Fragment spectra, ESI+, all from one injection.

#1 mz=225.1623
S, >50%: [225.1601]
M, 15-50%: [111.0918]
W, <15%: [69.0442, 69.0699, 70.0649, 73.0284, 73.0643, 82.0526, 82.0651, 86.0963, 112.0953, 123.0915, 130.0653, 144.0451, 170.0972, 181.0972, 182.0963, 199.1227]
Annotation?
Ion formula C12H21N2O2+; adduct and structure open. Retention 14.4 min.
Peak formulas, by exact mass: 225.1601 C12H21N2O2+ (precursor); 130.0653 C9H8N+ (C3H13NO2 lost); 111.0918 C6H11N2+; 73.0284 C3H5O2+; 69.0699 C5H9+

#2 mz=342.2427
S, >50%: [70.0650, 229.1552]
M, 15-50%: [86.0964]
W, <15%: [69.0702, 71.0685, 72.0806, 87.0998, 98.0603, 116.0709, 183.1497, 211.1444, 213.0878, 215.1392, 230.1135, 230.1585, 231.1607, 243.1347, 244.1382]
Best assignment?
[M+H]+ of C17H31N3O4: diprotin A, CCC(C)C(N)C(=O)N1CCCC1C(=O)NC(C(=O)O)C(C)CC, or an isomer much like it. Class: Carboxylic acids and derivatives. Retention 13.8 min.
Peak formulas, by exact mass: 243.1347 C11H19N2O4+ (C6H13N lost); 229.1552 C11H21N2O3+; 215.1392 C10H19N2O3+; 183.1497 C10H19N2O+; 86.0964 C5H12N+; 70.0650 C4H8N+
Ranked candidates for C17H31N3O4 [M+H]+: diprotin A, CCC(C)C(N)C(=O)N1CCCC1C(=O)NC(C(=O)O)C(C)CC, p=15%; Leu-Pro-Ile, CCC(C)C(NC(=O)C1CCCN1C(=O)C(N)CC(C)C)C(=O)O, p=4%; Ile-Pro-Leu, CCC(C)C(N)C(=O)N1CCCC1C(=O)NC(CC(C)C)C(=O)O, p=4%; other, p=77%

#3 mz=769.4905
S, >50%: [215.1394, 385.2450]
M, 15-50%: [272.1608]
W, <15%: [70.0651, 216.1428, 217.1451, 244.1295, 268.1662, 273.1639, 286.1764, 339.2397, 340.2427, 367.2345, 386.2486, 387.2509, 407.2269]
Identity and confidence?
Ion formula C36H65N8O10+; adduct and structure open. Class: Polypeptides. Retention 12.4 min.
Peak formulas, by exact mass: 339.2397 C17H31N4O3+; 272.1608 C12H22N3O4+; 268.1662 C13H22N3O3+; 215.1394 C10H19N2O3+

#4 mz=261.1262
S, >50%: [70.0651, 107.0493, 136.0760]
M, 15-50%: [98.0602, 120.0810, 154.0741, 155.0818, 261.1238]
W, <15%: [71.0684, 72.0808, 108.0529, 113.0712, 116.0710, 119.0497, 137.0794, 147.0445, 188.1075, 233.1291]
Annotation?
Ion formula C14H17N2O3+; adduct and structure open. Class: Carboxylic acids and derivatives. Retention 12.8 min.
Peak formulas, by exact mass: 261.1238 C14H17N2O3+ (precursor); 233.1291 C13H17N2O2+ (CO lost); 188.1075 C12H14NO+ (C2H3NO2 lost); 155.0818 C7H11N2O2+; 154.0741 C7H10N2O2+•; 147.0445 C9H7O2+; 136.0760 C8H10NO+; 120.0810 C8H10N+; 119.0497 C8H7O+; 116.0710 C5H10NO2+; 113.0712 C5H9N2O+; 107.0493 C7H7O+; 98.0602 C5H8NO+; 72.0808 C4H10N+; 70.0651 C4H8N+

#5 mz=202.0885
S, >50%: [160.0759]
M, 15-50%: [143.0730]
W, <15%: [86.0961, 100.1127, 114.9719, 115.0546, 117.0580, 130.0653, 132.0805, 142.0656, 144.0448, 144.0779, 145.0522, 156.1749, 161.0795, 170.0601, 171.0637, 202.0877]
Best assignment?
Ion formula C12H12NO2+; adduct and structure open. Class: Indoles and derivatives. Retention 14.3 min.
Peak formulas, by exact mass: 202.0877 C12H12NO2+ (precursor); 170.0601 C11H8NO+ (CH4O lost); 160.0759 C10H10NO+ (C2H2O lost); 145.0522 C9H7NO+•; 144.0448 C9H6NO+ (C3H6O lost); 143.0730 C10H9N+•; 142.0656 C10H8N+ (C2H4O2 lost); 115.0546 C9H7+ (C3H5NO2 lost)

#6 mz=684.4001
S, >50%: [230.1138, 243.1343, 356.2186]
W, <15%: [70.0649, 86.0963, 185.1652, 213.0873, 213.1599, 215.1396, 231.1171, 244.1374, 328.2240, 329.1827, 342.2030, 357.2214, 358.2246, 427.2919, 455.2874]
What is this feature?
C31H54N7O10+; most likely C31H53N7O10 as [M+H]+. No structure assigned. Class: Carboxylic acids and derivatives. Retention 13.7 min.
Peak formulas, by exact mass: 329.1827 C14H25N4O5+; 243.1343 C11H19N2O4+; 230.1138 C9H16N3O4+; 215.1396 C10H19N2O3+; 213.0873 C9H13N2O4+; 86.0963 C5H12N+

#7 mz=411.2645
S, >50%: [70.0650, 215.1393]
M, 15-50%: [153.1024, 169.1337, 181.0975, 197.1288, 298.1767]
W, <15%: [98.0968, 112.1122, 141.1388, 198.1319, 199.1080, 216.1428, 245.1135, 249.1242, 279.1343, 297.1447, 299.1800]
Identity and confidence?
C20H35N4O5+; most likely C20H34N4O5 as [M+H]+. No structure assigned. Class: Polypeptides. Retention 13.6 min.
Peak formulas, by exact mass: 298.1767 C14H24N3O4+; 245.1135 C10H17N2O5+; 215.1393 C10H19N2O3+; 197.1288 C10H17N2O2+; 181.0975 C9H13N2O2+; 169.1337 C9H17N2O+; 153.1024 C8H13N2O+; 141.1388 C8H17N2+; 112.1122 C7H14N+; 98.0968 C6H12N+; 70.0650 C4H8N+

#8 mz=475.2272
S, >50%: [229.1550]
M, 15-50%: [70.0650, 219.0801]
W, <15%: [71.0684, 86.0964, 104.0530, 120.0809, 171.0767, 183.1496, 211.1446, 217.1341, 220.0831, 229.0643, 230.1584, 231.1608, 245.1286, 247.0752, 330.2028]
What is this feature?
Ion formula C20H35N4O7S+; adduct and structure open. Retention 14.1 min.
Peak formulas, by exact mass: 229.1550 C11H21N2O3+; 183.1496 C10H19N2O+; 171.0767 C7H11N2O3+; 70.0650 C4H8N+

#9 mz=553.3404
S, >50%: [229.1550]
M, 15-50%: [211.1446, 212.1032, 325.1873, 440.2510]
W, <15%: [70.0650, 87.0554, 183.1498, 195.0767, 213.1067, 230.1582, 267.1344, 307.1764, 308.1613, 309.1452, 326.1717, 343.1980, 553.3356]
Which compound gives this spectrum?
C26H45N6O7+; most likely C26H44N6O7 as [M+H]+. No structure assigned. Retention 13.7 min.
Peak formulas, by exact mass: 553.3356 C26H45N6O7+ (precursor); 440.2510 C20H34N5O6+; 343.1980 C15H27N4O5+; 326.1717 C15H24N3O5+; 325.1873 C15H25N4O4+; 309.1452 C15H21N2O5+; 308.1613 C15H22N3O4+; 267.1344 C13H19N2O4+; 229.1550 C11H21N2O3+; 212.1032 C9H14N3O3+; 211.1446 C11H19N2O2+; 195.0767 C9H11N2O3+; 183.1498 C10H19N2O+; 87.0554 C3H7N2O+; 70.0650 C4H8N+

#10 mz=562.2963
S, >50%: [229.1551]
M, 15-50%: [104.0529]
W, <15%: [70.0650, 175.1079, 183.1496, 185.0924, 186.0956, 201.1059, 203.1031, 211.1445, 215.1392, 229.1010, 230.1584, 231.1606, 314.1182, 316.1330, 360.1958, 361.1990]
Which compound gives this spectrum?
C24H44N5O8S+; most likely C24H43N5O8S as [M+H]+. No structure assigned. Retention 14.1 min.
Peak formulas, by exact mass: 360.1958 C16H30N3O4S+; 229.1551 C11H21N2O3+; 203.1031 C8H15N2O4+; 185.0924 C8H13N2O3+; 104.0529 C4H10NS+; 70.0650 C4H8N+
Ranked candidates for C24H43N5O8S [M+H]+: CSCCC(NC(=O)C(NC(=O)C(N)C(C)O)C(C)O)C(=O)N1CCCC1C(=O)NC(CC(C)C)C(=O)O (in silico), p=7%; CCC(C)C(NC(=O)C1CCCN1C(=O)C(CCSC)NC(=O)C(NC(=O)C(N)C(C)O)C(C)O)C(=O)O (in silico), p=5%; other, p=88%

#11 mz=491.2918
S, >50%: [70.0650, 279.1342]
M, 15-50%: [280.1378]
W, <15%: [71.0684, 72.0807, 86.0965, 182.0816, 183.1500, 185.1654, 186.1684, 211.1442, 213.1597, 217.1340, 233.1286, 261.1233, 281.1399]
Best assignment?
C25H39N4O6+; most likely C25H38N4O6 as [M+H]+. No structure assigned. Retention 13.7 min.
Peak formulas, by exact mass: 279.1342 C14H19N2O4+; 233.1286 C13H17N2O2+; 185.1654 C10H21N2O+; 86.0965 C5H12N+; 70.0650 C4H8N+
Ranked candidates for C25H38N4O6 [M+H]+: CCC(C)C(NC(=O)C(N)C(C)C)C(=O)N1CCCC1C(=O)NC(Cc1ccc(O)cc1)C(=O)O (in silico), p=5%; CC(C)CC(N)C(=O)NC(C(=O)N1CCCC1C(=O)NC(Cc1ccc(O)cc1)C(=O)O)C(C)C (in silico), p=3%; CCC(C)C(N)C(=O)NC(C(=O)N1CCCC1C(=O)NC(Cc1ccc(O)cc1)C(=O)O)C(C)C (in silico), p=3%; CC(C)CC(NC(=O)C(N)C(C)C)C(=O)N1CCCC1C(=O)NC(Cc1ccc(O)cc1)C(=O)O (in silico), p=3%; other, p=86%

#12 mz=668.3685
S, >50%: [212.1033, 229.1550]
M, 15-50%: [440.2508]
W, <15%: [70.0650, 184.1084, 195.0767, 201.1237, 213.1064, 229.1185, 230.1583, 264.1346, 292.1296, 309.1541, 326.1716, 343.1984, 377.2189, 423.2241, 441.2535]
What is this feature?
C30H50N7O10+; most likely C30H49N7O10 as [M+H]+. No structure assigned. Class: Peptidomimetics. Retention 14.4 min.
Peak formulas, by exact mass: 343.1984 C15H27N4O5+; 229.1550 C11H21N2O3+; 212.1033 C9H14N3O3+; 201.1237 C9H17N2O3+; 184.1084 C8H14N3O2+; 70.0650 C4H8N+

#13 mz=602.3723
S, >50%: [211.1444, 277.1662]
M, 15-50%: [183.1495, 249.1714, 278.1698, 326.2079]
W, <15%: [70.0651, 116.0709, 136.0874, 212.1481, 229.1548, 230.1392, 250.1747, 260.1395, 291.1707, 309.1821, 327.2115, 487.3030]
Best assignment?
C30H48N7O6+; most likely C30H47N7O6 as [M+H]+. No structure assigned. Class: Polypeptides. Retention 14.2 min.
Peak formulas, by exact mass: 487.3030 C25H39N6O4+; 291.1707 C16H23N2O3+; 277.1662 C14H21N4O2+; 260.1395 C14H18N3O2+; 249.1714 C13H21N4O+; 230.1392 C11H20NO4+; 229.1548 C11H21N2O3+; 211.1444 C11H19N2O2+; 183.1495 C10H19N2O+; 136.0874 C7H10N3+; 116.0709 C5H10NO2+; 70.0651 C4H8N+

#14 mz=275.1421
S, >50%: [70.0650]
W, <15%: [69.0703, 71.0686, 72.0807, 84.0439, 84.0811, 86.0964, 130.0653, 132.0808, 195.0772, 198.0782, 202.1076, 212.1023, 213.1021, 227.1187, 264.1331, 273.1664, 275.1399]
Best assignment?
C15H19N2O3+; most likely C15H18N2O3 as [M+H]+. No structure assigned. Retention 13.6 min.
Peak formulas, by exact mass: 275.1399 C15H19N2O3+ (precursor); 132.0808 C9H10N+; 130.0653 C9H8N+; 86.0964 C5H12N+; 70.0650 C4H8N+

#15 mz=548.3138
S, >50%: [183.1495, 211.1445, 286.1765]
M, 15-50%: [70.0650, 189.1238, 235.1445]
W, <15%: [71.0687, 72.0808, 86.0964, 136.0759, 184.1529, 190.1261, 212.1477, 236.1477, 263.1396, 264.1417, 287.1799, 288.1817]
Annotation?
Ion formula C27H42N5O7+; adduct and structure open. Class: Polypeptides. Retention 13.5 min.
Peak formulas, by exact mass: 286.1765 C13H24N3O4+; 263.1396 C14H19N2O3+; 235.1445 C13H19N2O2+; 211.1445 C11H19N2O2+; 189.1238 C8H17N2O3+; 183.1495 C10H19N2O+; 136.0759 C8H10NO+; 70.0650 C4H8N+

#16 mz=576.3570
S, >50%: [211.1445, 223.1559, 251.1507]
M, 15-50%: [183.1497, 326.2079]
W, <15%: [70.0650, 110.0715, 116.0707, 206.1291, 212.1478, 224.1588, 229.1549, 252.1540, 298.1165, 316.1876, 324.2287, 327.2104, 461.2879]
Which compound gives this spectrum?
C28H46N7O6+; most likely C28H45N7O6 as [M+H]+. No structure assigned. Class: Polypeptides. Retention 12.6 min.
Peak formulas, by exact mass: 461.2879 C23H37N6O4+; 324.2287 C17H30N3O3+; 251.1507 C12H19N4O2+; 229.1549 C11H21N2O3+; 223.1559 C11H19N4O+; 211.1445 C11H19N2O2+; 206.1291 C11H16N3O+; 183.1497 C10H19N2O+; 116.0707 C5H10NO2+; 110.0715 C5H8N3+; 70.0650 C4H8N+
Ranked candidates for C28H45N7O6 [M+H]+: CC(C)CC(NC(=O)C1CCCN1C(=O)C(CC(C)C)NC(=O)C(N)Cc1cnc[nH]1)C(=O)N1CCCC1C(=O)O, p=30%; CC(C)CC(N)C(=O)NC(Cc1cnc[nH]1)C(=O)N1CCCC1C(=O)NC(CC(C)C)C(=O)N1CCCC1C(=O)O (in silico), p=4%; other, p=66%

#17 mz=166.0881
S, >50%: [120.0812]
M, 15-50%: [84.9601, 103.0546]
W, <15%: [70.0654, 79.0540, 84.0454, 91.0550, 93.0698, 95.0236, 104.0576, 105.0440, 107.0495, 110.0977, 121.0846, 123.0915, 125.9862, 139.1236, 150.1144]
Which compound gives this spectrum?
C9H12NO2+; most likely C9H11NO2 as [M+H]+. No structure assigned. Retention 12.7 min.
Peak formulas, by exact mass: 120.0812 C8H10N+ (CH2O2 lost); 103.0546 C8H7+ (CH5NO2 lost); 93.0698 C7H9+ (C2H3NO2 lost); 79.0540 C6H7+ (C3H5NO2 lost)
Ranked candidates for C9H11NO2 [M+H]+: Phenylalanine, NC(Cc1ccccc1)C(=O)O, p=41%; other, p=59%

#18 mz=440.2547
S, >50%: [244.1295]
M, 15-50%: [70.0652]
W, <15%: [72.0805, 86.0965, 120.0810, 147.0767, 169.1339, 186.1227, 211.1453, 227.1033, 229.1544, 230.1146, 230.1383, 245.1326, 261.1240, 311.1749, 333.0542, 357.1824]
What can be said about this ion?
C20H34N5O6+; most likely C20H33N5O6 as [M+H]+. No structure assigned. Class: Polypeptides. Retention 13.0 min.
Peak formulas, by exact mass: 311.1749 C19H23N2O2+; 261.1240 C14H17N2O3+; 244.1295 C10H18N3O4+; 230.1383 C11H20NO4+; 230.1146 C9H16N3O4+; 229.1544 C11H21N2O3+; 227.1033 C10H15N2O4+; 211.1453 C11H19N2O2+; 169.1339 C9H17N2O+; 147.0767 C5H11N2O3+; 120.0810 C8H10N+; 86.0965 C5H12N+; 72.0805 C4H10N+; 70.0652 C4H8N+
Ranked candidates for C20H33N5O6 [M+H]+: CC(C)C(NC(=O)C1CCCN1)C(=O)N1CCCC1C(=O)NC(CCC(N)=O)C(=O)O (in silico), p=15%; CC(C)C(N)C(=O)N1CCCC1C(=O)N1CCCC1C(=O)NC(CCC(N)=O)C(=O)O (in silico), p=5%; other, p=80%

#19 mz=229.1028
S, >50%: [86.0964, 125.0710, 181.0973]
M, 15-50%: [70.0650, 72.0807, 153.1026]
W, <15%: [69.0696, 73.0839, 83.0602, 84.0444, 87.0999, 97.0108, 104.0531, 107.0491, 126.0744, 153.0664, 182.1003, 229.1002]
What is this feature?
C10H17N2O2S+; most likely C10H16N2O2S as [M+H]+. No structure assigned. Retention 13.4 min.
Peak formulas, by exact mass: 229.1002 C10H17N2O2S+ (precursor); 181.0973 C9H13N2O2+ (CH4S lost); 153.1026 C8H13N2O+ (C2H4OS lost); 153.0664 C7H9N2O2+ (C3H8S lost); 125.0710 C6H9N2O+; 86.0964 C5H12N+; 84.0444 C4H6NO+; 72.0807 C4H10N+; 70.0650 C4H8N+
Ranked candidates for C10H16N2O2S [M+H]+: cyclo(methionylpropyl), CSCCC1NC(=O)C2CCCN2C1=O, p=46%; other, p=54%

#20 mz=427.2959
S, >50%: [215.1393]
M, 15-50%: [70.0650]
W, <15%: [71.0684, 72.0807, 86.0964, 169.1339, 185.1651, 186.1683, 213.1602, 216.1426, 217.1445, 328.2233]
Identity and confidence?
C21H39N4O5+; most likely C21H38N4O5 as [M+H]+. No structure assigned. Class: Polypeptides. Retention 14.1 min.
Peak formulas, by exact mass: 215.1393 C10H19N2O3+; 185.1651 C10H21N2O+; 86.0964 C5H12N+; 72.0807 C4H10N+; 70.0650 C4H8N+
Ranked candidates for C21H38N4O5 [M+H]+: CC(C)CC(NC(=O)C(N)C(C)C)C(=O)N1CCCC1C(=O)NC(C(=O)O)C(C)C, p=15%; CCC(C)C(NC(=O)C(N)C(C)C)C(=O)N1CCCC1C(=O)NC(C(=O)O)C(C)C (in silico), p=7%; other, p=78%

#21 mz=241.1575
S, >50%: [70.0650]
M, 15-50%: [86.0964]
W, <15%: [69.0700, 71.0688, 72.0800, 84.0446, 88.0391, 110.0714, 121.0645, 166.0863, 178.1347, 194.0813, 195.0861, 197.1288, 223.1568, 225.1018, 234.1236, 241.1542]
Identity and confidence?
Ion formula C12H21N2O3+; adduct and structure open. Class: Carboxylic acids and derivatives. Retention 12.5 min.
Peak formulas, by exact mass: 241.1542 C12H21N2O3+ (precursor); 86.0964 C5H12N+; 84.0446 C4H6NO+; 70.0650 C4H8N+
Ranked candidates for C12H20N2O3 [M+H]+: O=C(NC1(C(=O)O)CCCCC1)C1CCCN1, p=41%; other, p=59%

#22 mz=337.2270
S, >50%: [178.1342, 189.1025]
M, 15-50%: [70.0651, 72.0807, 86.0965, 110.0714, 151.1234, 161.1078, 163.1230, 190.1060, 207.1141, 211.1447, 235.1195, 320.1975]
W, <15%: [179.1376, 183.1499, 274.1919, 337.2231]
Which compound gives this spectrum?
C17H29N4O3+; most likely C17H28N4O3 as [M+H]+. No structure assigned. Class: Carboxylic acids and derivatives. Retention 12.9 min.
Peak formulas, by exact mass: 337.2231 C17H29N4O3+ (precursor); 320.1975 C17H26N3O3+ (NH3 lost); 274.1919 C16H24N3O+ (CH5NO2 lost); 235.1195 C11H15N4O2+; 211.1447 C11H19N2O2+; 189.1025 C11H13N2O+; 183.1499 C10H19N2O+; 178.1342 C10H16N3+; 163.1230 C10H15N2+; 161.1078 C10H13N2+; 151.1234 C9H15N2+; 110.0714 C5H8N3+; 86.0965 C5H12N+; 72.0807 C4H10N+; 70.0651 C4H8N+

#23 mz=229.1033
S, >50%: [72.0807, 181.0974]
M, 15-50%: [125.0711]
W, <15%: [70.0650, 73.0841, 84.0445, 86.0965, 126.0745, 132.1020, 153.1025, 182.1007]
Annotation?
C10H17N2O2S+; most likely C10H16N2O2S as [M+H]+. No structure assigned. Retention 14.3 min.
Peak formulas, by exact mass: 181.0974 C9H13N2O2+ (CH4S lost); 153.1025 C8H13N2O+ (C2H4OS lost); 125.0711 C6H9N2O+; 86.0965 C5H12N+; 72.0807 C4H10N+
Ranked candidates for C10H16N2O2S [M+H]+: cyclo(methionylpropyl), CSCCC1NC(=O)C2CCCN2C1=O, p=34%; other, p=66%

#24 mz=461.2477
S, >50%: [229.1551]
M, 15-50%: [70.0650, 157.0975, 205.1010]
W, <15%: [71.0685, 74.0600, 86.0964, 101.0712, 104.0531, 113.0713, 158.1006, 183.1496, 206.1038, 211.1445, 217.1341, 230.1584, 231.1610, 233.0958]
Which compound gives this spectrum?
Ion formula C20H37N4O6S+; adduct and structure open. Class: Carboxylic acids and derivatives. Retention 14.0 min.
Peak formulas, by exact mass: 229.1551 C11H21N2O3+; 157.0975 C7H13N2O2+; 70.0650 C4H8N+

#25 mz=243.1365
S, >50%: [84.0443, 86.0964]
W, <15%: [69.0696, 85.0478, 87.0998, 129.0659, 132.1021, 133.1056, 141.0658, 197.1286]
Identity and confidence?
Ion formula C11H19N2O4+; adduct and structure open. Class: Carboxylic acids and derivatives. Retention 14.5 min.
Peak formulas, by exact mass: 197.1286 C10H17N2O2+ (CH2O2 lost); 132.1021 C6H14NO2+; 86.0964 C5H12N+; 84.0443 C4H6NO+

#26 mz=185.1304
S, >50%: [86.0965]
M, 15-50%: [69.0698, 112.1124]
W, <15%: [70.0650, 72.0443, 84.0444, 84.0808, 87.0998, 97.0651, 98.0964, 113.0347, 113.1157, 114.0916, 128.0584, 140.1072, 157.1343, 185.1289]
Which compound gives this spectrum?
Ion formula C9H17N2O2+; adduct and structure open. Class: Carboxylic acids and derivatives. Retention 13.3 min.
Peak formulas, by exact mass: 185.1289 C9H17N2O2+ (precursor); 140.1072 C8H14NO+ (CH3NO lost); 114.0916 C6H12NO+ (C3H5NO lost); 112.1124 C7H14N+ (C2H3NO2 lost); 86.0965 C5H12N+ (C4H5NO2 lost); 72.0443 C3H6NO+; 69.0698 C5H9+

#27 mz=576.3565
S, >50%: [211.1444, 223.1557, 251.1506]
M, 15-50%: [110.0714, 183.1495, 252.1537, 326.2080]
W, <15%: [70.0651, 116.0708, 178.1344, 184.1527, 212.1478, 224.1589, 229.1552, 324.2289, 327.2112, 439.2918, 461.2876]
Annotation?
C28H46N7O6+; most likely C28H45N7O6 as [M+H]+. No structure assigned. Class: Polypeptides. Retention 13.2 min.
Peak formulas, by exact mass: 461.2876 C23H37N6O4+; 324.2289 C17H30N3O3+; 251.1506 C12H19N4O2+; 229.1552 C11H21N2O3+; 223.1557 C11H19N4O+; 211.1444 C11H19N2O2+; 183.1495 C10H19N2O+; 178.1344 C10H16N3+; 116.0708 C5H10NO2+; 110.0714 C5H8N3+; 70.0651 C4H8N+
Ranked candidates for C28H45N7O6 [M+H]+: CC(C)CC(NC(=O)C1CCCN1C(=O)C(CC(C)C)NC(=O)C(N)Cc1cnc[nH]1)C(=O)N1CCCC1C(=O)O, p=13%; CCC(C)C(NC(=O)C1CCCN1C(=O)C(NC(=O)C(N)Cc1cnc[nH]1)C(C)CC)C(=O)N1CCCC1C(=O)O (in silico), p=4%; CCC(C)C(NC(=O)C(N)Cc1cnc[nH]1)C(=O)N1CCCC1C(=O)NC(CC(C)C)C(=O)N1CCCC1C(=O)O (in silico), p=3%; other, p=80%

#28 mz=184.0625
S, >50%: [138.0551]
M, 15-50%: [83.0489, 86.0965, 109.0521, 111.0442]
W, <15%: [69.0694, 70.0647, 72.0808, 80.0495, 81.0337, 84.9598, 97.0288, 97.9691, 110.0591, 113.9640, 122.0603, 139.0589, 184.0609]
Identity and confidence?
C8H10NO4+; most likely C8H9NO4 as [M+H]+. No structure assigned. Retention 12.7 min.
Peak formulas, by exact mass: 184.0609 C8H10NO4+ (precursor); 138.0551 C7H8NO2+ (CH2O2 lost); 122.0603 C7H8NO+ (CH2O3 lost); 111.0442 C6H7O2+ (C2H3NO2 lost); 109.0521 C6H7NO+•; 97.0288 C5H5O2+ (C3H5NO2 lost); 83.0489 C5H7O+; 81.0337 C5H5O+; 80.0495 C5H6N+; 70.0647 C4H8N+; 69.0694 C5H9+

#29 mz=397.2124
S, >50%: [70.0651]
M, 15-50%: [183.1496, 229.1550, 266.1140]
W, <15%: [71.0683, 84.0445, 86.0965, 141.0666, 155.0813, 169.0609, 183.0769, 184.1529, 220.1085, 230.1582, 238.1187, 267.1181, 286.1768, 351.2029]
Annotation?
C18H29N4O6+; most likely C18H28N4O6 as [M+H]+. No structure assigned. Class: Polypeptides. Retention 13.8 min.
Peak formulas, by exact mass: 351.2029 C17H27N4O4+ (CH2O2 lost); 266.1140 C12H16N3O4+; 238.1187 C11H16N3O3+; 229.1550 C11H21N2O3+; 183.1496 C10H19N2O+; 183.0769 C8H11N2O3+; 70.0651 C4H8N+
Ranked candidates for C18H28N4O6 [M+H]+: CCC(C)C(NC(=O)C1CCCN1C(=O)CNC(=O)C1CCC(=O)N1)C(=O)O (in silico), p=11%; CC(C)CC(NC(=O)C1CCCN1C(=O)CNC(=O)C1CCC(=O)N1)C(=O)O (in silico), p=3%; other, p=86%

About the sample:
Acquired on: maXis
Preparation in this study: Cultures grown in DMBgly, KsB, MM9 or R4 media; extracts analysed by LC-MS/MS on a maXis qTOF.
Run details: medium: MM9; run type: medium control
Study: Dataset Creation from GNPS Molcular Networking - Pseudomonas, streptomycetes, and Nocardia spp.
